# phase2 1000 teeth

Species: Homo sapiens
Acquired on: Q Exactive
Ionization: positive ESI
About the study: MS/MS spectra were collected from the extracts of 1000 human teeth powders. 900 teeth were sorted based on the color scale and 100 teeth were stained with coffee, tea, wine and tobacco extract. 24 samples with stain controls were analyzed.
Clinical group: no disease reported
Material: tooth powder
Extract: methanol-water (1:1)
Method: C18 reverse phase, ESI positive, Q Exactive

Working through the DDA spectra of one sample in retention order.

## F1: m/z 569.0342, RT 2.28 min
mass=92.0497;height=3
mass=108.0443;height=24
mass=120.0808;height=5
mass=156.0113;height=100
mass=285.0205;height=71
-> The ion is C20H19Cl2N8O4S2+. Likely class: Benzene and substituted derivatives.
Peak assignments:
- m/z 108.0443 C6H6NO+
- m/z 120.0808 C8H10N+

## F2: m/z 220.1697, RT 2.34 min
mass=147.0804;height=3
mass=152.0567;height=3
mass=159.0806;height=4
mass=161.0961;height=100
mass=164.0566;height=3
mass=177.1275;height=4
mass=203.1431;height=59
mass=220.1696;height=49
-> The ion is C14H22NO+.
Peak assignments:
- m/z 161.0961 C11H13O+ (C3H9N lost)
- m/z 203.1431 C14H19O+ (NH3 lost)
- m/z 220.1696 precursor

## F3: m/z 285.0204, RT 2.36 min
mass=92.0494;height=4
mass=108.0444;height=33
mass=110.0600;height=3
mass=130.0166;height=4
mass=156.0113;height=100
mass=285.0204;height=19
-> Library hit: Sulfachloropyridazine; C10H9ClN4O2S; [M+H]+; Nc1ccc(S(=O)(=O)Nc2ccc(Cl)nn2)cc1. (Benzene and substituted derivatives).
Peak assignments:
- m/z 92.0494 C6H6N+ (C4H4ClN3O2S lost)
- m/z 108.0444 C6H6NO+ (C4H4ClN3OS lost)
- m/z 110.0600 C6H8NO+ (C4H2ClN3OS lost)
- m/z 130.0166 C4H5ClN3+ (C6H5NO2S lost)
- m/z 156.0113 C6H6NO2S+ (C4H4ClN3 lost)
- m/z 285.0204 precursor

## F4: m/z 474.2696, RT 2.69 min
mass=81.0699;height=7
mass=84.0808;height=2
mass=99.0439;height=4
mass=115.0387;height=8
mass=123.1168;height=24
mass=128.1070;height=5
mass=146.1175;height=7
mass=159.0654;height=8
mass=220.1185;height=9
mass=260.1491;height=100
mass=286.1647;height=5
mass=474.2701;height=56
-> Likely formula C23H39NO9 ([M+H]+, ion C23H40NO9+).
Structure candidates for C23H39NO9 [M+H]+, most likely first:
- 0.22 COC(=O)CCC(=O)OCCOCCN1C(C)(C)CC(OC(=O)CCC(=O)OC)CC1(C)C (in silico)
- 0.78 none of these
Peak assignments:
- m/z 81.0699 C6H9+
- m/z 115.0387 C5H7O3+
- m/z 123.1168 C9H15+
- m/z 128.1070 C7H14NO+
- m/z 146.1175 C7H16NO2+
- m/z 159.0654 C7H11O4+
- m/z 220.1185 C9H18NO5+
- m/z 260.1491 C12H22NO5+
- m/z 286.1647 C14H24NO5+ (C9H16O4 lost)
- m/z 474.2701 precursor

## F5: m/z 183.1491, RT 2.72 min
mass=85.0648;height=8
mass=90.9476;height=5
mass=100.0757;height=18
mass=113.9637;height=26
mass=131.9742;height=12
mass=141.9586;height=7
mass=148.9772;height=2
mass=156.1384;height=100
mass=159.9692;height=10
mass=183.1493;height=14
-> Likely formula C10H18N2O ([M+H]+, ion C10H19N2O+).
Peak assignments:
- m/z 85.0648 C5H9O+ (C5H10N2 lost)
- m/z 100.0757 C5H10NO+ (C5H9N lost)
- m/z 156.1384 C9H18NO+ (HCN lost)
- m/z 183.1493 precursor

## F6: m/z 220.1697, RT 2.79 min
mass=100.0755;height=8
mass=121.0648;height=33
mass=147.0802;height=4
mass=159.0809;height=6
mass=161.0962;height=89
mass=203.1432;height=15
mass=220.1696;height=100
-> The ion is C14H22NO+.
Peak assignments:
- m/z 100.0755 C5H10NO+ (C9H12 lost)
- m/z 121.0648 C8H9O+ (C6H13N lost)
- m/z 147.0802 C10H11O+ (C4H11N lost)
- m/z 161.0962 C11H13O+ (C3H9N lost)
- m/z 203.1432 C14H19O+ (NH3 lost)
- m/z 220.1696 precursor

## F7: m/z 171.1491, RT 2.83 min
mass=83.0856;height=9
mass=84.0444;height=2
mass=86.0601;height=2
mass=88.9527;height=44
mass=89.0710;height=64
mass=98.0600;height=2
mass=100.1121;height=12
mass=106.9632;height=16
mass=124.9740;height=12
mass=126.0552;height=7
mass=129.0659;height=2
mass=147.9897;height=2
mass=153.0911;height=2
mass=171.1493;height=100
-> Likely formula C9H18N2O ([M+H]+, ion C9H19N2O+).
Structure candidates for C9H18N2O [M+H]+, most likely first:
- 0.14 2-amino-N-cyclohexylpropanamide, CC(N)C(=O)NC1CCCCC1
- 0.06 1-Cyclohexyl-3-ethylurea, CCNC(=O)NC1CCCCC1
- 0.80 none of these
Peak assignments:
- m/z 83.0856 C6H11+ (C3H8N2O lost)
- m/z 89.0710 C3H9N2O+ (C6H10 lost)
- m/z 100.1121 C6H14N+ (C3H5NO lost)
- m/z 171.1493 precursor

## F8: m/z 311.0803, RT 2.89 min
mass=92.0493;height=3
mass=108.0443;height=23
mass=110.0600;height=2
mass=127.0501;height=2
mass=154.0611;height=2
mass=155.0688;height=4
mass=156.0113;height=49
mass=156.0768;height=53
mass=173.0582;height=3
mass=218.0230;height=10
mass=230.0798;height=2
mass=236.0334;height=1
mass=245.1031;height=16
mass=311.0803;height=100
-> Level 2: Sulfadimethoxine | C12H14N4O4S | [M+H]+ | COc1cc(NS(=O)(=O)c2ccc(N)cc2)nc(OC)n1. Belongs to Benzenoids / Benzene and substituted derivatives.
Peak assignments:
- m/z 92.0493 C6H6N+
- m/z 108.0443 C6H6NO+
- m/z 110.0600 C6H8NO+
- m/z 127.0501 C5H7N2O2+ (C7H8N2O2S lost)
- m/z 154.0611 C6H8N3O2+ (C6H7NO2S lost)
- m/z 156.0113 C6H6NO2S+ (C6H9N3O2 lost)
- m/z 156.0768 C6H10N3O2+ (C6H5NO2S lost)
- m/z 218.0230 C6H8N3O4S+ (C6H7N lost)
- m/z 245.1031 C12H13N4O2+ (H2O2S lost)
- m/z 311.0803 precursor

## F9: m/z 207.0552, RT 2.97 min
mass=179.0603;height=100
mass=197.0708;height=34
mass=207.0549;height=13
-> C13H8N2O2, seen as [M+H-H2O]+; assigned to phenazine-1-carboxylic acid, O=C(O)c1cccc2nc3ccccc3nc12.
Structure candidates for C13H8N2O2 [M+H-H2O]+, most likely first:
- 0.96 phenazine-1-carboxylic acid, O=C(O)c1cccc2nc3ccccc3nc12
- 0.04 none of these
Peak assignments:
- m/z 179.0603 C12H7N2+ (CO lost)
- m/z 207.0549 precursor

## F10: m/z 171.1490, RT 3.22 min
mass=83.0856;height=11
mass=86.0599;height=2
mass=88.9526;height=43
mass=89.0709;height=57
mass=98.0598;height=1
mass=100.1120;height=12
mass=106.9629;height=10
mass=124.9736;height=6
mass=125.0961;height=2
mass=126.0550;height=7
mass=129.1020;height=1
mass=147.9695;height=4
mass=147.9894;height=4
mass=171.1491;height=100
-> Likely formula C9H18N2O ([M+H]+, ion C9H19N2O+).
Structure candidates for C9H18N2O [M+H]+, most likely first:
- 0.14 2-amino-N-cyclohexylpropanamide, CC(N)C(=O)NC1CCCCC1
- 0.06 1-Cyclohexyl-3-ethylurea, CCNC(=O)NC1CCCCC1
- 0.80 none of these
Peak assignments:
- m/z 83.0856 C6H11+ (C3H8N2O lost)
- m/z 89.0709 C3H9N2O+ (C6H10 lost)
- m/z 100.1120 C6H14N+ (C3H5NO lost)
- m/z 171.1491 precursor

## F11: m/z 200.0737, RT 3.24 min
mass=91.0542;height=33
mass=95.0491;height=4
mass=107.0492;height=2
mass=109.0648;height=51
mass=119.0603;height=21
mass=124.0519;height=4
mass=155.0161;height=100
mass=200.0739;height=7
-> The ion is C9H14NO2S+. Likely class: Benzene and substituted derivatives.
Peak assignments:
- m/z 91.0542 C7H7+ (C2H7NO2S lost)
- m/z 109.0648 C7H9O+ (C2H5NOS lost)
- m/z 155.0161 C7H7O2S+ (C2H7N lost)
- m/z 200.0739 precursor

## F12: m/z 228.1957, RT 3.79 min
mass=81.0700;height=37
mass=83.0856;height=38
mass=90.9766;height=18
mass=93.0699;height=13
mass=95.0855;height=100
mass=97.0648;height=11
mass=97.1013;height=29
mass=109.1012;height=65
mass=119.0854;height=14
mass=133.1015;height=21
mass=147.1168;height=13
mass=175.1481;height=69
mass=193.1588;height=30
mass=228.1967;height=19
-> The ion is C13H26NO2+.
Peak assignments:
- m/z 81.0700 C6H9+ (C7H17NO2 lost)
- m/z 83.0856 C6H11+ (C7H15NO2 lost)
- m/z 93.0699 C7H9+ (C6H17NO2 lost)
- m/z 95.0855 C7H11+ (C6H15NO2 lost)
- m/z 97.0648 C6H9O+ (C7H17NO lost)
- m/z 97.1013 C7H13+ (C6H13NO2 lost)
- m/z 109.1012 C8H13+ (C5H13NO2 lost)
- m/z 119.0854 C9H11+ (C4H15NO2 lost)
- m/z 133.1015 C10H13+ (C3H13NO2 lost)
- m/z 147.1168 C11H15+ (C2H11NO2 lost)
- m/z 175.1481 C13H19+ (2 H2O + NH3 lost)
- m/z 193.1588 C13H21O+ (H2O + NH3 lost)
- m/z 228.1967 precursor

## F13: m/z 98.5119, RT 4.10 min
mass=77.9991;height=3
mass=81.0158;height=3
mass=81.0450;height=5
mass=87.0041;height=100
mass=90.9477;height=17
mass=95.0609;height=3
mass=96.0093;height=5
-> No confident match or formula.

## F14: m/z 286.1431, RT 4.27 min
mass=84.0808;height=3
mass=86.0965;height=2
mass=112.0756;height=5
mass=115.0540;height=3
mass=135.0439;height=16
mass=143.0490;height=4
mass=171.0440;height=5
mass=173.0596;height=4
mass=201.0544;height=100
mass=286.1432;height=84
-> Piperine, C17H19NO3, [M+H]+, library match (level 2). SMILES c1cc(C=CC=CC(=O)N2CCCCC2)cc2c1OCO2. (Alkaloids and derivatives).
Peak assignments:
- m/z 84.0808 C5H10N+ tetrahydropyridinium (piperidine type)
- m/z 86.0965 C5H12N+
- m/z 112.0756 C6H10NO+ (C11H10O2 lost)
- m/z 115.0540 C9H7+ (C8H13NO3 lost)
- m/z 135.0439 C8H7O2+ (C9H13NO lost)
- m/z 143.0490 C10H7O+ (C7H13NO2 lost)
- m/z 171.0440 C11H7O2+ (C6H13NO lost)
- m/z 173.0596 C11H9O2+ (C6H11NO lost)
- m/z 201.0544 C12H9O3+ (C5H11N lost)
- m/z 286.1432 precursor

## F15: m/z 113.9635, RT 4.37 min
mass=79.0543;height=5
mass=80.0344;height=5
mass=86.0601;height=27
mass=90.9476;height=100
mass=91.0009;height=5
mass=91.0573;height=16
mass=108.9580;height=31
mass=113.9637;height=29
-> No annotation.

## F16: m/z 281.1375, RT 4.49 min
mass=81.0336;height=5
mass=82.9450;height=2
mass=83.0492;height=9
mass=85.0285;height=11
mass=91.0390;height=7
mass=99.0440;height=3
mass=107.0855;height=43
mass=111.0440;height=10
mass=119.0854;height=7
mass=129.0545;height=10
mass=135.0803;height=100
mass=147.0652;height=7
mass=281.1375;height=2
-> The ion is C15H21O5+.
Structure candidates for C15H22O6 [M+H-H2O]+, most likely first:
- 0.09 Cc1ccc(C2OC(CO)C(O)C(C(O)CO)O2)cc1C
- 0.05 Cc1ccc(C2OCC(O)C(C(O)C(O)CO)O2)c(C)c1
- 0.86 none of these
Peak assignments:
- m/z 81.0336 C5H5O+
- m/z 83.0492 C5H7O+ (C10H14O4 lost)
- m/z 85.0285 C4H5O2+ (C11H16O3 lost)
- m/z 91.0390 C3H7O3+ (C12H14O2 lost)
- m/z 107.0855 C8H11+ (C7H10O5 lost)
- m/z 111.0440 C6H7O2+ (C9H14O3 lost)
- m/z 119.0854 C9H11+ (C6H10O5 lost)
- m/z 129.0545 C6H9O3+ (C9H12O2 lost)
- m/z 135.0803 C9H11O+ (C6H10O4 lost)
- m/z 147.0652 C6H11O4+ (C9H10O lost)
- m/z 281.1375 precursor

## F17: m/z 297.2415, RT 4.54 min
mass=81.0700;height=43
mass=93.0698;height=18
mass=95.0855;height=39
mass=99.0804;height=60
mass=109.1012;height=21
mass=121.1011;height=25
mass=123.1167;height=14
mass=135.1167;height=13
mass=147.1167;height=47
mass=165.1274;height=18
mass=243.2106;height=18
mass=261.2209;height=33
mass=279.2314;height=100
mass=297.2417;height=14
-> The ion is C18H33O3+.
Peak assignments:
- m/z 81.0700 C6H9+
- m/z 93.0698 C7H9+
- m/z 95.0855 C7H11+
- m/z 99.0804 C6H11O+ (C12H22O2 lost)
- m/z 109.1012 C8H13+ (C10H20O3 lost)
- m/z 121.1011 C9H13+ (C9H20O3 lost)
- m/z 123.1167 C9H15+ (C9H18O3 lost)
- m/z 135.1167 C10H15+ (C8H18O3 lost)
- m/z 147.1167 C11H15+ (C7H18O3 lost)
- m/z 165.1274 C11H17O+ (C7H16O2 lost)
- m/z 243.2106 C18H27+ (3 H2O lost)
- m/z 261.2209 C18H29O+ (2 H2O lost)
- m/z 279.2314 C18H31O2+ (H2O lost)
- m/z 297.2417 precursor

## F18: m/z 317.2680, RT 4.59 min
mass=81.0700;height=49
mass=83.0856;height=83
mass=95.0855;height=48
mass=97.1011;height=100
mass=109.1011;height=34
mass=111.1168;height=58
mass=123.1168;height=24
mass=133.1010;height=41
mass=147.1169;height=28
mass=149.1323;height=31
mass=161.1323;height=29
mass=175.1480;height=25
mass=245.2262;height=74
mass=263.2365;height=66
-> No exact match. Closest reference: 8-hydroxy-8-(3-octyloxiran-2-yl)octanoic acid, CCCCCCCCC1OC1C(O)CCCCCCC(=O)O ([M+H]+ 315.2530), shifted by +2.0157 (+H2). So [M+H]+ of C18H36O4. The scaffold is a hypothesis.
Peak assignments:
- m/z 81.0700 C6H9+
- m/z 83.0856 C6H11+
- m/z 95.0855 C7H11+
- m/z 97.1011 C7H13+
- m/z 109.1011 C8H13+
- m/z 111.1168 C8H15+
- m/z 123.1168 C9H15+ (C9H22O4 lost)
- m/z 133.1010 C10H13+ (C8H24O4 lost)
- m/z 147.1169 C11H15+ (C7H22O4 lost)
- m/z 149.1323 C11H17+ (C7H20O4 lost)
- m/z 161.1323 C12H17+ (C6H20O4 lost)
- m/z 245.2262 C18H29+ (H8O4 lost)
- m/z 263.2365 C18H31O+ (3 H2O lost)

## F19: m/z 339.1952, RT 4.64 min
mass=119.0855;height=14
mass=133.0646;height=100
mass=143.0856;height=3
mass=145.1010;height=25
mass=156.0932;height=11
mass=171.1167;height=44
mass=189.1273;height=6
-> The ion is C22H27O3+.
Peak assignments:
- m/z 119.0855 C9H11+
- m/z 133.0646 C9H9O+
- m/z 145.1010 C11H13+ (C11H14O3 lost)
- m/z 156.0932 C12H12+•
- m/z 171.1167 C13H15+ (C9H12O3 lost)
- m/z 189.1273 C13H17O+ (C9H10O2 lost)

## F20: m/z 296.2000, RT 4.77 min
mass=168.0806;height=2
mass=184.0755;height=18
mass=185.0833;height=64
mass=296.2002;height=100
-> The ion is C20H26NO+. Likely class: Quinolines and derivatives.
Peak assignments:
- m/z 184.0755 C12H10NO+ (C8H16 lost)
- m/z 185.0833 C12H11NO+•
- m/z 296.2002 precursor

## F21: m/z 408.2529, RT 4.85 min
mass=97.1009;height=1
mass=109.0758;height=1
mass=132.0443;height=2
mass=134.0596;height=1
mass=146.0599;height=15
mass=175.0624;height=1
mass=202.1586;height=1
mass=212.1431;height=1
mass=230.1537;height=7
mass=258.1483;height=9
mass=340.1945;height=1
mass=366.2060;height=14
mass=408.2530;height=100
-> Likely formula C26H33NO3 ([M+H]+, ion C26H34NO3+).
Peak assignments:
- m/z 97.1009 C7H13+
- m/z 132.0443 C8H6NO+
- m/z 146.0599 C9H8NO+
- m/z 202.1586 C14H20N+
- m/z 230.1537 C15H20NO+ (C11H14O2 lost)
- m/z 258.1483 C16H20NO2+ (C10H14O lost)
- m/z 366.2060 C23H28NO3+ (C3H6 lost)
- m/z 408.2530 precursor

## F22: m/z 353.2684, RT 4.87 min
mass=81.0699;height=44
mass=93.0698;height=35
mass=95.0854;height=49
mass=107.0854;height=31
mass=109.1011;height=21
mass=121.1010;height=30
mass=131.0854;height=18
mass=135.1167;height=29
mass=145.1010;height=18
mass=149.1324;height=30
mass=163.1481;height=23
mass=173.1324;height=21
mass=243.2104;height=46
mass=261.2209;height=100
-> Lipid MG 18:3 (C21H36O4, [M+H]+); chains and positions are not fixed.
Peak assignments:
- m/z 81.0699 C6H9+
- m/z 93.0698 C7H9+
- m/z 95.0854 C7H11+
- m/z 107.0854 C8H11+
- m/z 109.1011 C8H13+
- m/z 121.1010 C9H13+
- m/z 131.0854 C10H11+
- m/z 135.1167 C10H15+
- m/z 145.1010 C11H13+
- m/z 149.1324 C11H17+
- m/z 163.1481 C12H19+ (C9H18O4 lost)
- m/z 173.1324 C13H17+ (C8H20O4 lost)
- m/z 243.2104 C18H27+ (C3H10O4 lost)
- m/z 261.2209 C18H29O+ (C3H8O3 lost)

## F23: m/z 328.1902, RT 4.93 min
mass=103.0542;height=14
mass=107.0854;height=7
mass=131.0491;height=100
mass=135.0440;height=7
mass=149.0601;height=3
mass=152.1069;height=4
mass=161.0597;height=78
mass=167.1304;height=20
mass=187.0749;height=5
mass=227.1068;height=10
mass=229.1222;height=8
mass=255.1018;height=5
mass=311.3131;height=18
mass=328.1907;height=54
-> The ion is C20H26NO3+. Likely class: Benzodioxoles.
Peak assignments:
- m/z 103.0542 C8H7+
- m/z 107.0854 C8H11+
- m/z 131.0491 C9H7O+ (C11H19NO2 lost)
- m/z 135.0440 C8H7O2+ (C12H19NO lost)
- m/z 161.0597 C10H9O2+ (C10H17NO lost)
- m/z 187.0749 C12H11O2+ (C8H15NO lost)
- m/z 227.1068 C15H15O2+ (C5H11NO lost)
- m/z 229.1222 C15H17O2+ (C5H9NO lost)
- m/z 255.1018 C16H15O3+ (C4H11N lost)
- m/z 328.1907 precursor

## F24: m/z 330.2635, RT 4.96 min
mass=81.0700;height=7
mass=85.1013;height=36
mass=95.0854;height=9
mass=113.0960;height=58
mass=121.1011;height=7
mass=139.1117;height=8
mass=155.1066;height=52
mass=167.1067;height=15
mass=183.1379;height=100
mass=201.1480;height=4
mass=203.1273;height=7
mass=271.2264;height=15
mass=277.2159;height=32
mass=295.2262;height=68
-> The ion is C18H36NO4+.
Peak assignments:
- m/z 81.0700 C6H9+
- m/z 85.1013 C6H13+
- m/z 95.0854 C7H11+
- m/z 113.0960 C7H13O+
- m/z 121.1011 C9H13+
- m/z 139.1117 C9H15O+ (C9H21NO3 lost)
- m/z 155.1066 C9H15O2+ (C9H21NO2 lost)
- m/z 167.1067 C10H15O2+ (C8H21NO2 lost)
- m/z 183.1379 C11H19O2+ (C7H17NO2 lost)
- m/z 201.1480 C11H21O3+ (C7H15NO lost)
- m/z 203.1273 C10H19O4+ (C8H17N lost)
- m/z 271.2264 C16H31O3+ (C2H5NO lost)
- m/z 277.2159 C18H29O2+ (2 H2O + NH3 lost)
- m/z 295.2262 C18H31O3+ (H2O + NH3 lost)

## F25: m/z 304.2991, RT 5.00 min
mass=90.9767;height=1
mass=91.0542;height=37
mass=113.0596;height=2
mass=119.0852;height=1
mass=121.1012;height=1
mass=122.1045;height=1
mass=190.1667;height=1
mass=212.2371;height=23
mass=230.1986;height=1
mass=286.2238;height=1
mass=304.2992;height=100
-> Benzododecinium, CCCCCCCCCCCC[N+](C)(C)Cc1ccccc1 or a close isomer (C21H38N, [M]+). Likely class: Benzene and substituted derivatives.
Structure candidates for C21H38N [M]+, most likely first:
- 0.96 Benzododecinium, CCCCCCCCCCCC[N+](C)(C)Cc1ccccc1
- 0.04 none of these
Peak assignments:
- m/z 91.0542 C7H7+
- m/z 212.2371 C14H30N+ (C7H8 lost)
- m/z 304.2992 precursor

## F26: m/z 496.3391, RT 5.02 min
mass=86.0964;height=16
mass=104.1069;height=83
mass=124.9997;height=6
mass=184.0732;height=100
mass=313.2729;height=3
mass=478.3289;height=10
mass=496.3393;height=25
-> Lipid: LPC 16:0 (C24H50NO7P, [M+H]+).
Peak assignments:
- m/z 86.0964 C5H12N+
- m/z 104.1069 C5H14NO+
- m/z 124.9997 C2H6O4P+
- m/z 184.0732 C5H15NO4P+
- m/z 478.3289 C24H49NO6P+ (H2O lost)
- m/z 496.3393 precursor

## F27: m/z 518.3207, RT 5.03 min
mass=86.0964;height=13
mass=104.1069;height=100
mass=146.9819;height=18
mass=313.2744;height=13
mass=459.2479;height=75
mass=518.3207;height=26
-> LPC 16:0, C24H50NO7P, [M+Na]+ (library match).
Peak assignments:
- m/z 86.0964 C5H12N+
- m/z 104.1069 C5H14NO+
- m/z 146.9819 C2H5NaO4P+
- m/z 313.2744 C19H37O3+
- m/z 459.2479 C21H41NaO7P+ (C3H9N lost)
- m/z 518.3207 precursor

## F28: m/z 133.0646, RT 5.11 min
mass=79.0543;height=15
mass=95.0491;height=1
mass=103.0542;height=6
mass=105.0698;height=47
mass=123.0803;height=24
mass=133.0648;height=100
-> The ion is C9H9O+. Likely class: Benzene and substituted derivatives.
Peak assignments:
- m/z 79.0543 C6H7+ (C3H2O lost)
- m/z 103.0542 C8H7+ (CH2O lost)
- m/z 105.0698 C8H9+ (CO lost)
- m/z 133.0648 precursor

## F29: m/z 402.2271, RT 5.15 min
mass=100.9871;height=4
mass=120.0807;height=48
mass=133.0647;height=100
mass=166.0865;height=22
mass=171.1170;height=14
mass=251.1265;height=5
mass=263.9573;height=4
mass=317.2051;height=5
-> Ion formula probably C23H32NO5+.
Peak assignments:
- m/z 100.9871 C3HO4+
- m/z 120.0807 C8H10N+
- m/z 133.0647 C9H9O+
- m/z 166.0865 C9H12NO2+
- m/z 171.1170 C13H15+
- m/z 251.1265 C14H19O4+ (C9H13NO lost)

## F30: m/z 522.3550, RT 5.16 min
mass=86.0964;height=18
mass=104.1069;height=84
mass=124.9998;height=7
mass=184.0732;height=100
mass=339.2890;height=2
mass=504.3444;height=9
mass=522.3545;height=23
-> Lipid: LPC 18:1 (C26H52NO7P, [M+H]+).
Peak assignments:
- m/z 86.0964 C5H12N+
- m/z 104.1069 C5H14NO+
- m/z 124.9998 C2H6O4P+
- m/z 184.0732 C5H15NO4P+
- m/z 504.3444 C26H51NO6P+ (H2O lost)
- m/z 522.3545 precursor

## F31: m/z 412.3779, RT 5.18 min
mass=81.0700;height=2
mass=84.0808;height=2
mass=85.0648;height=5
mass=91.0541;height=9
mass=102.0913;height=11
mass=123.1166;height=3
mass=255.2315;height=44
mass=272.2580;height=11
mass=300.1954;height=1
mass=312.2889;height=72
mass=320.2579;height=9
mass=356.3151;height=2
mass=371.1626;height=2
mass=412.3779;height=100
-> Likely formula C25H49NO3 ([M+H]+, ion C25H50NO3+). Likely class: Fatty Acyls.
Structure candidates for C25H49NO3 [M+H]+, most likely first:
- 0.18 CCCCCCCCCCCCCC(=O)OCCN1C(C)(C)CC(O)CC1(C)C (in silico)
- 0.82 none of these
Peak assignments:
- m/z 85.0648 C5H9O+
- m/z 91.0541 C7H7+
- m/z 102.0913 C5H12NO+
- m/z 123.1166 C9H15+
- m/z 255.2315 C16H31O2+ (C9H19NO lost)
- m/z 272.2580 C16H34NO2+ (C9H16O lost)
- m/z 312.2889 C19H38NO2+ (C6H12O lost)
- m/z 412.3779 precursor

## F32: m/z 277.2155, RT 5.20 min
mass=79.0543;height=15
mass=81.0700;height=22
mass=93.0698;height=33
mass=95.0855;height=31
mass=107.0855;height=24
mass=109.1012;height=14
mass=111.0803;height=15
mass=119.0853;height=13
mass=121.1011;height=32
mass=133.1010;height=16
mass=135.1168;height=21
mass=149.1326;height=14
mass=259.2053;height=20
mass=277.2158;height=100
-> The ion is C18H29O2+.
Peak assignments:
- m/z 79.0543 C6H7+ (C12H22O2 lost)
- m/z 81.0700 C6H9+ (C12H20O2 lost)
- m/z 93.0698 C7H9+ (C11H20O2 lost)
- m/z 95.0855 C7H11+ (C11H18O2 lost)
- m/z 107.0855 C8H11+ (C10H18O2 lost)
- m/z 109.1012 C8H13+ (C10H16O2 lost)
- m/z 111.0803 C7H11O+ (C11H18O lost)
- m/z 119.0853 C9H11+ (C9H18O2 lost)
- m/z 121.1011 C9H13+ (C9H16O2 lost)
- m/z 133.1010 C10H13+ (C8H16O2 lost)
- m/z 135.1168 C10H15+ (C8H14O2 lost)
- m/z 149.1326 C11H17+ (C7H12O2 lost)
- m/z 259.2053 C18H27O+ (H2O lost)
- m/z 277.2158 precursor

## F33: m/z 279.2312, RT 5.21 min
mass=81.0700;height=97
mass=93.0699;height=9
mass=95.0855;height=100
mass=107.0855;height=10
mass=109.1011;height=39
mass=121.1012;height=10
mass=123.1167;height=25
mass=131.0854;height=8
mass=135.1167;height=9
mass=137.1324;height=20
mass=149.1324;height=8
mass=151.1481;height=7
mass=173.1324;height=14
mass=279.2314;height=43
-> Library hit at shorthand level: FA 18:3 | C18H30O2 | [M+H]+. Compound class: fatty acid.
Peak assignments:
- m/z 81.0700 C6H9+ (C12H22O2 lost)
- m/z 93.0699 C7H9+ (C11H22O2 lost)
- m/z 95.0855 C7H11+ (C11H20O2 lost)
- m/z 107.0855 C8H11+ (C10H20O2 lost)
- m/z 109.1011 C8H13+ (C10H18O2 lost)
- m/z 121.1012 C9H13+ (C9H18O2 lost)
- m/z 123.1167 C9H15+ (C9H16O2 lost)
- m/z 131.0854 C10H11+ (C8H20O2 lost)
- m/z 135.1167 C10H15+ (C8H16O2 lost)
- m/z 137.1324 C10H17+ (C8H14O2 lost)
- m/z 149.1324 C11H17+ (C7H14O2 lost)
- m/z 151.1481 C11H19+ (C7H12O2 lost)
- m/z 279.2314 precursor
